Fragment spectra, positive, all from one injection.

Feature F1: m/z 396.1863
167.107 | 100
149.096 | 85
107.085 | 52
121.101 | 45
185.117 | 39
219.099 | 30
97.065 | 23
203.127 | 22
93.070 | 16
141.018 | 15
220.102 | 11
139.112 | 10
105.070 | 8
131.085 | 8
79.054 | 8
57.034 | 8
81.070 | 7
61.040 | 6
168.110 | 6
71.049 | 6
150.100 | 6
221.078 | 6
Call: Ion C16H30NO10+, likely [M+NH4]+ of C16H26O10; structure open. RT = 2.4 min.
Peaks: 203.127 C10H19O4+ (C6H11NO6 lost) | 185.117 C10H17O3+ | 167.107 C10H15O2+ | 149.096 C10H13O+ | 141.018 C6H5O4+ | 139.112 C9H15O+ | 131.085 C10H11+ | 121.101 C9H13+ | 107.085 C8H11+ | 105.070 C8H9+ | 97.065 C6H9O+ | 93.070 C7H9+ | 81.070 C6H9+ | 79.054 C6H7+ | 71.049 C4H7O+ | 57.034 C3H5O+

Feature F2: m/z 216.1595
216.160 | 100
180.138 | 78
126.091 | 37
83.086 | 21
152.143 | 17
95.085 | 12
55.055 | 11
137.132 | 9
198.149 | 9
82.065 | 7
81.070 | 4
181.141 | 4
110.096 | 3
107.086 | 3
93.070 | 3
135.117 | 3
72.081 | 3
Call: Composition C11H22NO3+; not identified further. RT = 2.6 min.
Peaks: 216.160 C11H22NO3+ (precursor) | 198.149 C11H20NO2+ (H2O lost) | 180.138 C11H18NO+ (2 H2O lost) | 152.143 C10H18N+ (CH2O2 + H2O lost) | 137.132 C10H17+ (CH5NO3 lost) | 135.117 C10H15+ (CH7NO3 lost) | 126.091 C7H12NO+ (C4H10O2 lost) | 110.096 C7H12N+ (C4H10O3 lost) | 107.086 C8H11+ (C3H11NO3 lost) | 95.085 C7H11+ (C4H11NO3 lost) | 93.070 C7H9+ (C4H13NO3 lost) | 83.086 C6H11+ (C5H11NO3 lost) | 82.065 C5H8N+ (C6H14O3 lost) | 81.070 C6H9+ (C5H13NO3 lost) | 55.055 C4H7+ (C7H15NO3 lost)

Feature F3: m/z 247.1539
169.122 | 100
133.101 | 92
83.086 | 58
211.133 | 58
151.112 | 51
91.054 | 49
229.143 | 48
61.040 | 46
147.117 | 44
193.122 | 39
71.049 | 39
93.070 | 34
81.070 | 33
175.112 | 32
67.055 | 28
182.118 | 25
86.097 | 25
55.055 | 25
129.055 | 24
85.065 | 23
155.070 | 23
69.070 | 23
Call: Formula only (level 4): C12H22O5, [M+H]+. RT = 2.6 min.
Peaks: 229.143 C12H21O4+ (H2O lost) | 211.133 C12H19O3+ (2 H2O lost) | 193.122 C12H17O2+ (3 H2O lost) | 175.112 C12H15O+ (H8O4 lost) | 169.122 C10H17O2+ (C2H6O3 lost) | 151.112 C10H15O+ (C2H8O4 lost) | 147.117 C11H15+ (CH8O5 lost) | 133.101 C10H13+ (C2H10O5 lost) | 129.055 C6H9O3+ (C6H14O2 lost) | 93.070 C7H9+ (C5H14O5 lost) | 91.054 C7H7+ (C5H16O5 lost) | 85.065 C5H9O+ (C7H14O4 lost) | 83.086 C6H11+ (C6H12O5 lost) | 81.070 C6H9+ (C6H14O5 lost) | 71.049 C4H7O+ (C8H16O4 lost) | 69.070 C5H9+ (C7H14O5 lost) | 67.055 C5H7+ (C7H16O5 lost) | 55.055 C4H7+ (C8H16O5 lost)

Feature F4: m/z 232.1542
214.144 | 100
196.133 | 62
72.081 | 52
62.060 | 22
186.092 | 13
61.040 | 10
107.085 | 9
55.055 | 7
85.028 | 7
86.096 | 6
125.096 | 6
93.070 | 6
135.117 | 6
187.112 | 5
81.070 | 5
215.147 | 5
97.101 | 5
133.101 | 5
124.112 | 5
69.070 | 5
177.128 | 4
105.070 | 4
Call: Composition C11H22NO4+; not identified further. RT = 2.6 min.
Peaks: 214.144 C11H20NO3+ (H2O lost) | 196.133 C11H18NO2+ (2 H2O lost) | 135.117 C10H15+ (CH7NO4 lost) | 133.101 C10H13+ (CH9NO4 lost) | 125.096 C8H13O+ (C3H9NO3 lost) | 124.112 C8H14N+ (C3H8O4 lost) | 107.085 C8H11+ (C3H11NO4 lost) | 105.070 C8H9+ (C3H13NO4 lost) | 97.101 C7H13+ (C4H9NO4 lost) | 93.070 C7H9+ (C4H13NO4 lost) | 86.096 C5H12N+ (C6H10O4 lost) | 85.028 C4H5O2+ (C7H17NO2 lost) | 81.070 C6H9+ (C5H13NO4 lost) | 72.081 C4H10N+ (C7H12O4 lost) | 69.070 C5H9+ (C6H13NO4 lost) | 62.060 C2H8NO+ (C9H14O3 lost) | 55.055 C4H7+ (C7H15NO4 lost)

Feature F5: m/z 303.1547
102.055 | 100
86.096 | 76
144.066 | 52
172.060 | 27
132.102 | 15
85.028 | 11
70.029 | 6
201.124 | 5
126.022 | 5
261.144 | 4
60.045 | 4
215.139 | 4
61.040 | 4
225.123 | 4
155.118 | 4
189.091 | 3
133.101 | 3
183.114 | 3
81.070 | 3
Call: Ion C13H23N2O6+, likely [M+H]+ of C13H22N2O6; structure open. Class: Carboxylic acids and derivatives. RT = 2.7 min.
Peaks: 261.144 C11H21N2O5+ (C2H2O lost) | 215.139 C10H19N2O3+ (C3H4O3 lost) | 201.124 C9H17N2O3+ (C4H6O3 lost) | 172.060 C7H10NO4+ (C6H13NO2 lost) | 144.066 C6H10NO3+ (C7H13NO3 lost) | 132.102 C6H14NO2+ (C7H9NO4 lost) | 102.055 C4H8NO2+ | 86.096 C5H12N+ | 85.028 C4H5O2+ | 70.029 C3H4NO+ | 60.045 C2H6NO+

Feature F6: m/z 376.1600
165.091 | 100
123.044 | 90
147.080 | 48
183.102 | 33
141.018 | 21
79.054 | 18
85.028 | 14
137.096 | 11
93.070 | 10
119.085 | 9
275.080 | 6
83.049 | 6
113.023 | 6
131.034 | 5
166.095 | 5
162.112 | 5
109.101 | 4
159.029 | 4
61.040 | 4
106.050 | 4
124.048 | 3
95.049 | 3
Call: Ion C16H26NO9+, likely [M+NH4]+ of C16H22O9; structure open. RT = 2.7 min.
Peaks: 183.102 C10H15O3+ (C6H11NO6 lost) | 165.091 C10H13O2+ | 162.112 C7H16NO3+ | 159.029 C6H7O5+ | 147.080 C10H11O+ | 141.018 C6H5O4+ | 137.096 C9H13O+ | 131.034 C5H7O4+ | 123.044 C7H7O2+ | 119.085 C9H11+ | 113.023 C5H5O3+ | 109.101 C8H13+ | 93.070 C7H9+ | 85.028 C4H5O2+ | 83.049 C5H7O+ | 79.054 C6H7+

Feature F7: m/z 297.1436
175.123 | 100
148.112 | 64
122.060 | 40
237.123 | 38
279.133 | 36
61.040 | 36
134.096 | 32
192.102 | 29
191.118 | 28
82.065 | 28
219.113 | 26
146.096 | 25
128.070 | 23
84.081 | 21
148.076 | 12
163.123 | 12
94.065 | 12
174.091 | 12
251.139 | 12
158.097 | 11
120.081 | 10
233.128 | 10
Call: Ion C14H21N2O5+, likely [M+H]+ of C14H20N2O5; structure open. RT = 2.4 min.
Ranked candidates for C14H20N2O5 [M+H]+: CC(=O)NC(CCCCn1c(C=O)ccc1CO)C(=O)O (in silico) 0.07 | CC(=O)OCc1ccc(C=O)n1CCCCC(N)C(=O)O (in silico) 0.03 | not listed 0.90
Peaks: 279.133 C14H19N2O4+ (H2O lost) | 251.139 C13H19N2O3+ (CH2O2 lost) | 237.123 C12H17N2O3+ (C2H4O2 lost) | 233.128 C13H17N2O2+ (CH2O2 + H2O lost) | 219.113 C12H15N2O2+ (C2H6O3 lost) | 192.102 C11H14NO2+ (C3H7NO3 lost) | 191.118 C11H15N2O+ (C3H6O4 lost) | 175.123 C11H15N2+ (C3H6O5 lost) | 174.091 C11H12NO+ (C3H9NO4 lost) | 163.123 C10H15N2+ (C4H6O5 lost) | 158.097 C11H12N+ (C3H9NO5 lost) | 148.112 C10H14N+ (C4H7NO5 lost) | 148.076 C9H10NO+ (C5H11NO4 lost) | 146.096 C10H12N+ (C4H9NO5 lost) | 134.096 C9H12N+ (C5H9NO5 lost) | 128.070 C6H10NO2+ (C8H11NO3 lost) | 122.060 C7H8NO+ (C7H13NO4 lost) | 120.081 C8H10N+ (C6H11NO5 lost) | 94.065 C6H8N+ | 84.081 C5H10N+ | 82.065 C5H8N+

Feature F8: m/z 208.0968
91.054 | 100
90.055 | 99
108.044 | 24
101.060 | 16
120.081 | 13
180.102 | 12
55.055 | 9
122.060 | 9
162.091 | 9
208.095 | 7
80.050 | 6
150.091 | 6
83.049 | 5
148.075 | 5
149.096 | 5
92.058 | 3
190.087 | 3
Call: Ion C11H14NO3+, likely [M+H]+ of C11H13NO3; structure open. RT = 2.5 min.
Ranked candidates for C11H13NO3 [M+H]+: phenylacetylalanine, CC(NC(=O)Cc1ccccc1)C(=O)O 0.10 | Phenylacetylglycine methyl ester, COC(=O)CNC(=O)Cc1ccccc1 0.03 | not listed 0.87
Peaks: 208.095 C11H14NO3+ (precursor) | 180.102 C10H14NO2+ (CO lost) | 162.091 C10H12NO+ (CH2O2 lost) | 150.091 C9H12NO+ (C2H2O2 lost) | 149.096 C10H13O+ (CHNO2 lost) | 148.075 C9H10NO+ (C2H4O2 lost) | 122.060 C7H8NO+ (C4H6O2 lost) | 120.081 C8H10N+ (C3H4O3 lost) | 108.044 C6H6NO+ (C5H8O2 lost) | 101.060 C5H9O2+ (C6H5NO lost) | 91.054 C7H7+ (C4H7NO3 lost) | 90.055 C3H8NO2+ (C8H6O lost) | 83.049 C5H7O+ (C6H7NO2 lost) | 80.050 C5H6N+ (C6H8O3 lost) | 55.055 C4H7+ (C7H7NO3 lost)

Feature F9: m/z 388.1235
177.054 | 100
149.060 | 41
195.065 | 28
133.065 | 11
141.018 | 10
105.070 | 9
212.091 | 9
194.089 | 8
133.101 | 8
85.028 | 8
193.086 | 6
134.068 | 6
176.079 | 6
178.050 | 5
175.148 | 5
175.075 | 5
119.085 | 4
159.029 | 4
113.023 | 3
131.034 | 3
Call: Ion C16H22NO10+, likely [M+NH4]+ of C16H18O10; structure open. RT = 2.3 min.
Ranked candidates for C16H18O10 [M+NH4]+: O=C(O)C(Cc1ccccc1)C(=O)OC1OC(C(=O)O)C(O)C(O)C1O (in silico) 0.13 | O=C(CC(C(=O)O)c1ccccc1)OC1OC(C(=O)O)C(O)C(O)C1O (in silico) 0.05 | not listed 0.82
Peaks: 212.091 C10H14NO4+ (C6H8O6 lost) | 195.065 C10H11O4+ (C6H11NO6 lost) | 193.086 C11H13O3+ (C5H9NO7 lost) | 178.050 C9H8NO3+ | 177.054 C10H9O3+ | 175.148 C13H19+ | 175.075 C11H11O2+ | 149.060 C9H9O2+ | 141.018 C6H5O4+ | 133.101 C10H13+ | 133.065 C9H9O+ | 105.070 C8H9+ | 85.028 C4H5O2+

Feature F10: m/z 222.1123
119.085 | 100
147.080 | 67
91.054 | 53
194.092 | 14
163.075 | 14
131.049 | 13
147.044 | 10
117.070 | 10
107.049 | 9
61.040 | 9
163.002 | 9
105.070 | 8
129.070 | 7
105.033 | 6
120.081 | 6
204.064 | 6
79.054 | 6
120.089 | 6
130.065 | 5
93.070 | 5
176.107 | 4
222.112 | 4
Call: Composition C12H16NO3+; not identified further. Class: Carboxylic acids and derivatives. RT = 2.3 min.
Peaks: 222.112 C12H16NO3+ (precursor) | 176.107 C11H14NO+ (CH2O2 lost) | 163.075 C10H11O2+ (C2H5NO lost) | 147.080 C10H11O+ (C2H5NO2 lost) | 147.044 C9H7O2+ (C3H9NO lost) | 131.049 C9H7O+ (C3H9NO2 lost) | 130.065 C9H8N+ (C3H8O3 lost) | 129.070 C10H9+ (C2H7NO3 lost) | 120.081 C8H10N+ (C4H6O3 lost) | 119.085 C9H11+ (C3H5NO3 lost) | 117.070 C9H9+ (C3H7NO3 lost) | 107.049 C7H7O+ (C5H9NO2 lost) | 105.070 C8H9+ (C4H7NO3 lost) | 105.033 C7H5O+ (C5H11NO2 lost) | 93.070 C7H9+ (C5H7NO3 lost) | 91.054 C7H7+ (C5H9NO3 lost) | 79.054 C6H7+ (C6H9NO3 lost)

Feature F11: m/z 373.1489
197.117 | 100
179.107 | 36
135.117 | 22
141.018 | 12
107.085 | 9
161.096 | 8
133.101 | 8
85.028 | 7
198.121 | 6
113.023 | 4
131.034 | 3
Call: Ion C17H25O9+, likely [M+H]+ of C17H24O9; structure open. RT = 2.4 min.
Ranked candidates for C17H24O9 [M+H]+: CC1(C)CC(OC2OC(C(=O)O)C(O)C(O)C2O)CC2(C)OC(=O)C=C12 (in silico) 0.18 | not listed 0.82
Peaks: 197.117 C11H17O3+ (C6H8O6 lost) | 179.107 C11H15O2+ (C6H10O7 lost) | 161.096 C11H13O+ | 141.018 C6H5O4+ | 135.117 C10H15+ | 133.101 C10H13+ | 107.085 C8H11+ | 85.028 C4H5O2+

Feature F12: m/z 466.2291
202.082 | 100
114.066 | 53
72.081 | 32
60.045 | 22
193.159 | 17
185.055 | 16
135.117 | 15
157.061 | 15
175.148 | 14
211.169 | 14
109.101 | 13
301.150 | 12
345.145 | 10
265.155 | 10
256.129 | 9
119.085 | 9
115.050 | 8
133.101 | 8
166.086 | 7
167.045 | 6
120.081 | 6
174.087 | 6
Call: Ion C21H32N5O7+, likely [M+H]+ of C21H31N5O7; structure open. Class: Polypeptides. RT = 2.6 min.
Ranked candidates for C21H31N5O7 [M+H]+: CC(C)C(NC(=O)C(CC(N)=O)NC(=O)C(N)CO)C(=O)NC(Cc1ccccc1)C(=O)O (in silico) 0.22 | not listed 0.78
Peaks: 345.145 C18H21N2O5+ (C3H11N3O2 lost) | 301.150 C12H21N4O5+ (C9H11NO2 lost) | 265.155 C14H21N2O3+ | 256.129 C11H18N3O4+ | 211.169 C13H23O2+ | 202.082 C7H12N3O4+ | 193.159 C13H21O+ | 185.055 C7H9N2O4+ | 175.148 C13H19+ | 174.087 C6H12N3O3+ | 167.045 C7H7N2O3+ | 166.086 C9H12NO2+ | 157.061 C6H9N2O3+ | 135.117 C10H15+ | 133.101 C10H13+ | 120.081 C8H10N+ | 119.085 C9H11+ | 115.050 C4H7N2O2+ | 114.066 C4H8N3O+ | 109.101 C8H13+ | 72.081 C4H10N+ | 60.045 C2H6NO+

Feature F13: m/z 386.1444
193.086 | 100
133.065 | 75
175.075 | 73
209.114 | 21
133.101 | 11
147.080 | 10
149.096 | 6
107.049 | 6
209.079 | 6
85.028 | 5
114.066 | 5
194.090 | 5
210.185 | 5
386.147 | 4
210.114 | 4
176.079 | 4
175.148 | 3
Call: Ion C17H24NO9+, likely [M+NH4]+ of C17H20O9; structure open. RT = 2.4 min.
Peaks: 386.147 C17H24NO9+ (precursor) | 193.086 C11H13O3+ (C6H11NO6 lost) | 175.075 C11H11O2+ | 149.096 C10H13O+ | 147.080 C10H11O+ | 133.101 C10H13+ | 133.065 C9H9O+ | 107.049 C7H7O+ | 85.028 C4H5O2+

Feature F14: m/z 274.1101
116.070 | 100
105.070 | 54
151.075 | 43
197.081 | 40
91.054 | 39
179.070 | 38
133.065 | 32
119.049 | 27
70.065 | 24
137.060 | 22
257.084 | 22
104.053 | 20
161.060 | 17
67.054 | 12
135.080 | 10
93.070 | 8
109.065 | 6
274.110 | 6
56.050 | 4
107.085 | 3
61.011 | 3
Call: Best ion formula, uncertain: C12H20NO4S+. RT = 2.3 min.
Peaks: 274.110 C12H20NO4S+ (precursor) | 257.084 C12H17O4S+ (NH3 lost) | 197.081 C10H13O4+ (C2H7NS lost) | 179.070 C10H11O3+ (C2H9NOS lost) | 161.060 C10H9O2+ (C2H11NO2S lost) | 151.075 C9H11O2+ (C3H9NO2S lost) | 137.060 C8H9O2+ (C4H11NO2S lost) | 135.080 C9H11O+ (C3H9NO3S lost) | 133.065 C9H9O+ (C3H11NO3S lost) | 119.049 C8H7O+ (C4H13NO3S lost) | 116.070 C5H10NO2+ (C7H10O2S lost) | 109.065 C7H9O+ (C5H11NO3S lost) | 105.070 C8H9+ (C4H11NO4S lost) | 104.053 C4H10NS+ (C8H10O4 lost) | 93.070 C7H9+ (C5H11NO4S lost) | 91.054 C7H7+ (C5H13NO4S lost) | 70.065 C4H8N+ | 67.054 C5H7+ | 56.050 C3H6N+

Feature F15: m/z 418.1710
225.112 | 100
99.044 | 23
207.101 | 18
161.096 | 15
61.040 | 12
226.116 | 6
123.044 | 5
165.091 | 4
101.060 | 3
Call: Ion C18H28NO10+, likely [M+NH4]+ of C18H24O10; structure open. RT = 2.5 min.
Peaks: 225.112 C12H17O4+ (C6H11NO6 lost) | 207.101 C12H15O3+ | 161.096 C11H13O+ | 123.044 C7H7O2+ | 99.044 C5H7O2+

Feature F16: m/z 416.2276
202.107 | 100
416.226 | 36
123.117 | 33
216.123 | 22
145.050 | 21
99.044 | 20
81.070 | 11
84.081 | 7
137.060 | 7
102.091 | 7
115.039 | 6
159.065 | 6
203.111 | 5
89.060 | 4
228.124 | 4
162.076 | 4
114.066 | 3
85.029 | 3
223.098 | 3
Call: Ion C20H34NO8+, likely [M+H]+ of C20H33NO8; structure open. RT = 2.6 min.
Ranked candidates for C20H33NO8 [M+H]+: COC(=O)CCC(=O)OC1CC(C)(C)N(CCOC(=O)CCC(=O)O)C(C)(C)C1 (in silico) 0.21 | not listed 0.79
Peaks: 416.226 C20H34NO8+ (precursor) | 216.123 C10H18NO4+ | 202.107 C9H16NO4+ | 159.065 C7H11O4+ | 145.050 C6H9O4+ | 137.060 C8H9O2+ | 123.117 C9H15+ | 115.039 C5H7O3+ | 102.091 C5H12NO+ | 99.044 C5H7O2+ | 84.081 C5H10N+ | 81.070 C6H9+

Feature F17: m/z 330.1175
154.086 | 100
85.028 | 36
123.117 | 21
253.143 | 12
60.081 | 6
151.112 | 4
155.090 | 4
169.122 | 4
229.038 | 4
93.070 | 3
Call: Ion C14H20NO8+, likely [M+H]+ of C14H19NO8; structure open. RT = 2.3 min.
Peaks: 154.086 C8H12NO2+ (C6H8O6 lost) | 151.112 C10H15O+ (C4H5NO7 lost) | 123.117 C9H15+ | 85.028 C4H5O2+ | 60.081 C3H10N+

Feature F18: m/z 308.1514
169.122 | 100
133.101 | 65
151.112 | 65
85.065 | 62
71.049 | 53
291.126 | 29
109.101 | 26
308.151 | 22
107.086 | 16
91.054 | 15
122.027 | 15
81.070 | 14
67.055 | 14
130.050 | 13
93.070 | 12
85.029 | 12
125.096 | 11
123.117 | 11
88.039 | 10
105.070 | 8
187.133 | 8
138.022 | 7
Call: Ion C13H26NO5S+, likely [M+H]+ of C13H25NO5S; structure open. Class: Carboxylic acids and derivatives. RT = 2.5 min.
Peaks: 308.151 C13H26NO5S+ (precursor) | 291.126 C13H23O5S+ (NH3 lost) | 187.133 C10H19O3+ (C3H7NO2S lost) | 169.122 C10H17O2+ (C3H9NO3S lost) | 151.112 C10H15O+ (C3H11NO4S lost) | 138.022 C3H8NO3S+ (C10H18O2 lost) | 133.101 C10H13+ (C3H13NO5S lost) | 130.050 C5H8NO3+ (C8H18O2S lost) | 125.096 C8H13O+ (C5H13NO4S lost) | 123.117 C9H15+ (C4H11NO5S lost) | 122.027 C3H8NO2S+ (C10H18O3 lost) | 109.101 C8H13+ (C5H13NO5S lost) | 107.086 C8H11+ | 105.070 C8H9+ | 93.070 C7H9+ | 91.054 C7H7+ | 88.039 C3H6NO2+ | 85.065 C5H9O+ | 85.029 C4H5O2+ | 81.070 C6H9+ | 71.049 C4H7O+ | 67.055 C5H7+

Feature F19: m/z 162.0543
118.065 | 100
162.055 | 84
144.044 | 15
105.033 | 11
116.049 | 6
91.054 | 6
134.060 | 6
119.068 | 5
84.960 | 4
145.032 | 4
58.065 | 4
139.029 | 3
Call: Composition C9H8NO2+; not identified further. Class: Indoles and derivatives. RT = 2.3 min.
Peaks: 162.055 C9H8NO2+ (precursor) | 144.044 C9H6NO+ (H2O lost) | 134.060 C8H8NO+ (CO lost) | 118.065 C8H8N+ (CO2 lost) | 116.049 C8H6N+ (CH2O2 lost) | 105.033 C7H5O+ (C2H3NO lost) | 91.054 C7H7+ (C2HNO2 lost)

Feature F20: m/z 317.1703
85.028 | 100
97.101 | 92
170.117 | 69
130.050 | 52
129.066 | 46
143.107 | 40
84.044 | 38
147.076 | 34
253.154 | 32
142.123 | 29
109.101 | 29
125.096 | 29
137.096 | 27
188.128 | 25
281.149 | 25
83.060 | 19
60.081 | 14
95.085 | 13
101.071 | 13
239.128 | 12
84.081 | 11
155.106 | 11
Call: Ion C14H25N2O6+, likely [M+H]+ of C14H24N2O6; structure open. RT = 2.4 min.
Peaks: 281.149 C14H21N2O4+ (2 H2O lost) | 253.154 C13H21N2O3+ (CH2O2 + H2O lost) | 239.128 C13H19O4+ (CH6N2O2 lost) | 188.128 C9H18NO3+ (C5H7NO3 lost) | 170.117 C9H16NO2+ (C5H9NO4 lost) | 155.106 C9H15O2+ (C5H10N2O4 lost) | 147.076 C5H11N2O3+ (C9H14O3 lost) | 143.107 C8H15O2+ (C6H10N2O4 lost) | 142.123 C8H16NO+ (C6H9NO5 lost) | 137.096 C9H13O+ (C5H12N2O5 lost) | 130.050 C5H8NO3+ (C9H17NO3 lost) | 129.066 C5H9N2O2+ (C9H16O4 lost) | 125.096 C8H13O+ (C6H12N2O5 lost) | 109.101 C8H13+ | 101.071 C4H9N2O+ | 97.101 C7H13+ | 95.085 C7H11+ | 85.028 C4H5O2+ | 84.081 C5H10N+ | 84.044 C4H6NO+ | 83.060 C4H7N2+ | 60.081 C3H10N+

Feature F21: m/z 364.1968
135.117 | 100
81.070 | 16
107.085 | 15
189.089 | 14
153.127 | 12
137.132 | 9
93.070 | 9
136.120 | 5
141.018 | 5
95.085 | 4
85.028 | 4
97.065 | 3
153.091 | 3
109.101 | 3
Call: Ion C16H30NO8+, likely [M+NH4]+ of C16H26O8; structure open. Class: Organooxygen compounds. RT = 2.4 min.
Peaks: 153.127 C10H17O+ | 141.018 C6H5O4+ | 137.132 C10H17+ | 135.117 C10H15+ | 107.085 C8H11+ | 95.085 C7H11+ | 93.070 C7H9+ | 85.028 C4H5O2+ | 81.070 C6H9+

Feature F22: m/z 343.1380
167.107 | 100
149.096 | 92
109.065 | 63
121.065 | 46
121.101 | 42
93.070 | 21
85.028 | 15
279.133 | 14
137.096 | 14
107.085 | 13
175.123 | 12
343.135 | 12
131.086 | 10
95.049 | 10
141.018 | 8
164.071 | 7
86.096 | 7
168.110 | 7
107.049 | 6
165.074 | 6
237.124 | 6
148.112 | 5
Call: Composition C16H23O8+; not identified further. RT = 2.4 min.
Peaks: 343.135 C16H23O8+ (precursor) | 167.107 C10H15O2+ (C6H8O6 lost) | 149.096 C10H13O+ (C6H10O7 lost) | 141.018 C6H5O4+ | 137.096 C9H13O+ | 131.086 C10H11+ | 121.101 C9H13+ | 121.065 C8H9O+ | 109.065 C7H9O+ | 107.085 C8H11+ | 107.049 C7H7O+ | 95.049 C6H7O+ | 93.070 C7H9+ | 85.028 C4H5O2+

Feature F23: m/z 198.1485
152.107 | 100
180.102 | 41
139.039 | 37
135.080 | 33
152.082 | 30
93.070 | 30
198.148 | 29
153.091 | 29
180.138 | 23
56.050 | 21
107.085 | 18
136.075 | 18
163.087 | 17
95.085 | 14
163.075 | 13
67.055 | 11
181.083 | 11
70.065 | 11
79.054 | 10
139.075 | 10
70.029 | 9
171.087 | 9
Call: Composition C11H20NO2+; not identified further. RT = 2.3 min.
Peaks: 198.148 C11H20NO2+ (precursor) | 180.138 C11H18NO+ (H2O lost) | 153.091 C9H13O2+ (C2H7N lost) | 152.107 C9H14NO+ (C2H6O lost) | 139.075 C8H11O2+ (C3H9N lost) | 136.075 C8H10NO+ (C3H10O lost) | 135.080 C9H11O+ (C2H9NO lost) | 107.085 C8H11+ (C3H9NO2 lost) | 95.085 C7H11+ (C4H9NO2 lost) | 93.070 C7H9+ (C4H11NO2 lost) | 79.054 C6H7+ (C5H13NO2 lost) | 70.065 C4H8N+ (C7H12O2 lost) | 70.029 C3H4NO+ (C8H16O lost) | 67.055 C5H7+ (C6H13NO2 lost) | 56.050 C3H6N+ (C8H14O2 lost)

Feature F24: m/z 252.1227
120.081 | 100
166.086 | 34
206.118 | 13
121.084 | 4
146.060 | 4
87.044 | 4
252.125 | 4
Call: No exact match. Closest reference: 3-hydroxypentanoyl phenylalanine, CCC(O)CC(=O)NC(Cc1ccccc1)C(=O)O ([M+H]+ 266.1387), shifted by -14.0157 (-CH2). So [M+H]+ of C13H17NO4. Most simply one CH2 fewer (demethylated form or lower homolog), position undetermined. The link is tentative. RT = 2.6 min.
Peaks: 252.125 C13H18NO4+ (precursor) | 206.118 C12H16NO2+ (CH2O2 lost) | 166.086 C9H12NO2+ (C4H6O2 lost) | 146.060 C9H8NO+ (C4H10O3 lost) | 120.081 C8H10N+ (C5H8O4 lost) | 87.044 C4H7O2+ (C9H11NO2 lost)

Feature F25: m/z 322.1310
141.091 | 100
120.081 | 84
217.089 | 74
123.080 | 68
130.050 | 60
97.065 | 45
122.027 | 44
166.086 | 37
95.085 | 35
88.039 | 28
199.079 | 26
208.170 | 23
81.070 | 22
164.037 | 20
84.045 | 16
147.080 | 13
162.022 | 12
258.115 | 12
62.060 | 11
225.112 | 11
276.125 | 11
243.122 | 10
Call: Ion C13H24NO6S+, likely [M+H]+ of C13H23NO6S; structure open. Class: Carboxylic acids and derivatives. RT = 2.4 min.
Peaks: 258.115 C12H20NO3S+ (CH2O2 + H2O lost) | 243.122 C12H19O5+ (CH5NOS lost) | 225.112 C12H17O4+ (CH7NO2S lost) | 217.089 C10H17O3S+ (C3H7NO3 lost) | 199.079 C10H15O2S+ (C3H9NO4 lost) | 166.086 C9H12NO2+ (C4H12O4S lost) | 164.037 C5H10NO3S+ (C8H14O3 lost) | 162.022 C5H8NO3S+ (C8H16O3 lost) | 147.080 C10H11O+ (C3H13NO5S lost) | 141.091 C8H13O2+ (C5H11NO4S lost) | 130.050 C5H8NO3+ (C8H16O3S lost) | 123.080 C8H11O+ (C5H13NO5S lost) | 122.027 C3H8NO2S+ | 120.081 C8H10N+ | 97.065 C6H9O+ | 95.085 C7H11+ | 88.039 C3H6NO2+ | 84.045 C4H6NO+ | 81.070 C6H9+ | 62.060 C2H8NO+

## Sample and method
Sample origin: Homo sapiens
Acquired on: Q Exactive
Clinical group: no diabetes, overweight
Method: C18 RP-UHPLC, positive mode, Q Exactive
Material: urine
Study: IIN - Seed Urine Data
Keywords: Urine, Diabetes, Human
Repository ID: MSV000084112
